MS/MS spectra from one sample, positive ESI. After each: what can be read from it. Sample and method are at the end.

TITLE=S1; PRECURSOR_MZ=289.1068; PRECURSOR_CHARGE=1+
173.060 (3),
183.081 (13) = C13H11O+,
187.075 (9) = C12H11O2+,
199.075 (15) = C13H11O2+ (C3H6O3 lost),
201.091 (100) = C13H13O2+ (C3H4O3 lost),
211.076 (21) = C14H11O2+ (C2H6O3 lost),
225.091 (12) = C15H13O2+ (CH2O2 + H2O lost),
227.071 (43) = C14H11O3+ (C2H6O2 lost),
227.104 (4),
229.086 (97) = C14H13O3+ (C2H4O2 lost),
243.102 (14) = C15H15O3+ (CH2O2 lost),
245.081 (5) = C14H13O4+ (C2H4O lost),
245.117 (16) = C15H17O3+ (CO2 lost),
247.097 (8) = C14H15O4+ (C2H2O lost),
271.096 (22) = C16H15O4+ (H2O lost),
289.107 (81) = precursor
//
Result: Composition C16H17O5+; not identified further. Confidence 1.00. tR 3.0 min.

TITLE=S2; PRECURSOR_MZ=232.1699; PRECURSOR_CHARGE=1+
81.070 (8) = C6H9+,
91.054 (5) = C7H7+,
95.086 (11) = C7H11+,
105.070 (20) = C8H9+,
107.086 (13) = C8H11+,
109.101 (5) = C8H13+,
117.070 (5) = C9H9+,
119.086 (11) = C9H11+,
131.086 (28) = C10H11+,
133.101 (26) = C10H13+ (C5H9NO lost),
145.065 (6) = C10H9O+ (C5H13N lost),
145.101 (25) = C11H13+ (C4H9NO lost),
147.117 (5) = C11H15+ (C4H7NO lost),
159.117 (6) = C12H15+ (C3H7NO lost),
162.092 (6) = C10H12NO+ (C5H10 lost),
173.096 (4) = C12H13O+ (C3H9N lost),
173.133 (4) = C13H17+ (C2H5NO lost),
176.107 (7) = C11H14NO+ (C4H8 lost),
187.148 (100) = C14H19+ (CH3NO lost),
189.164 (33) = C14H21+ (HNCO lost),
215.143 (20) = C15H19O+ (NH3 lost),
232.170 (58) = precursor
//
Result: Composition C15H22NO+; not identified further. Confidence 1.00. tR 3.0 min.

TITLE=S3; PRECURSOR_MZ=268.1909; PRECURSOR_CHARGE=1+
81.070 (23) = C6H9+,
91.054 (10) = C7H7+,
93.070 (9) = C7H9+,
95.086 (17) = C7H11+,
105.070 (36) = C8H9+,
107.086 (30) = C8H11+,
109.101 (9) = C8H13+,
119.086 (17) = C9H11+,
131.086 (48) = C10H11+,
133.101 (56) = C10H13+,
145.065 (8) = C10H9O+,
145.101 (42) = C11H13+,
147.117 (9) = C11H15+,
149.096 (11) = C10H13O+,
173.133 (8) = C13H17+ (C2H9NO3 lost),
176.107 (9),
177.091 (15),
187.148 (100) = C14H19+ (CH7NO3 lost),
189.164 (35) = C14H21+ (CH5NO3 lost),
215.144 (16) = C15H19O+ (2 H2O + NH3 lost),
232.170 (10) = C15H22NO+ (2 H2O lost),
250.180 (21) = C15H24NO2+ (H2O lost)
//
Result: Composition C15H26NO3+; not identified further. Confidence 1.00. tR 3.0 min.

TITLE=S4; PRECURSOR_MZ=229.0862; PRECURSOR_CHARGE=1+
100.076 (1),
145.065 (3) = C10H9O+ (C4H4O2 lost),
153.071 (1) = C12H9+ (C2H4O3 lost),
155.086 (2),
160.052 (2),
165.070 (2) = C13H9+ (CH2O2 + H2O lost),
173.060 (13) = C11H9O2+ (C3H4O lost),
173.096 (4) = C12H13O+ (C2O2 lost),
183.081 (7) = C13H11O+ (CH2O2 lost),
185.060 (1) = C12H9O2+ (C2H4O lost),
186.068 (1),
187.076 (3) = C12H11O2+ (C2H2O lost),
193.064 (1) = C14H9O+ (2 H2O lost),
201.091 (26) = C13H13O2+ (CO lost),
211.076 (9) = C14H11O2+ (H2O lost),
229.086 (100) = precursor
//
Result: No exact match. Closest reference: 8-hydroxy-3-(4-oxopentyl)-3,4-dihydroisochromen-1-one, CC(=O)CCCC1Cc2cccc(O)c2C(=O)O1 ([M+H-2H2O]+ 213.0910), shifted by +15.9949 (+O). Ion formula C14H13O3+. Reads as an extra oxygen (hydroxylated or oxidized form). The scaffold is a hypothesis. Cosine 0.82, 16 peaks. Co-elutes with S1, which gives this ion as a fragment: possibly formed in the source. tR 3.0 min.

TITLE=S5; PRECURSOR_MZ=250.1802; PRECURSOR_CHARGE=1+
81.070 (26) = C6H9+,
91.054 (11) = C7H7+,
93.070 (11) = C7H9+,
95.086 (22) = C7H11+,
105.070 (44) = C8H9+,
107.086 (35) = C8H11+,
109.101 (10) = C8H13+,
117.070 (10) = C9H9+,
119.086 (20) = C9H11+,
131.086 (57) = C10H11+,
133.101 (59) = C10H13+,
145.065 (8),
145.101 (50) = C11H13+,
147.117 (10) = C11H15+,
149.096 (10),
159.117 (10) = C12H15+ (C3H9NO2 lost),
176.107 (8) = C11H14NO+ (C4H10O lost),
177.091 (11) = C11H13O2+ (C4H11N lost),
187.148 (100) = C14H19+ (CH5NO2 lost),
189.164 (38),
215.143 (13) = C15H19O+ (H2O + NH3 lost),
232.170 (8) = C15H22NO+ (H2O lost)
//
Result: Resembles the [M+H]+ spectrum of 8a-methyl-3,5-dimethylidene-dodecahydronaphtho[2,3-b]furan-2-one (C=C1C(=O)OC2CC3(C)CCCC(=C)C3CC12, m/z 233.1536); the precursor differs by +H3N. Ion formula C15H24NO2+. Treat the relationship as a lead only. Co-elutes with S3, which gives this ion as a fragment: possibly formed in the source. tR 3.0 min.

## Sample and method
Source: Amycolatopsis
Mass spectrometer: Q-Exactive
Study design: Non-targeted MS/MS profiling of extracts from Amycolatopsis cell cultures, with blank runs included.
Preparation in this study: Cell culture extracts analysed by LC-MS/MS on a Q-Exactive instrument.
Material: cell culture extract
Method: Q-Exactive LC-MS/MS
Title: Amycolatopsis Extracts
MassIVE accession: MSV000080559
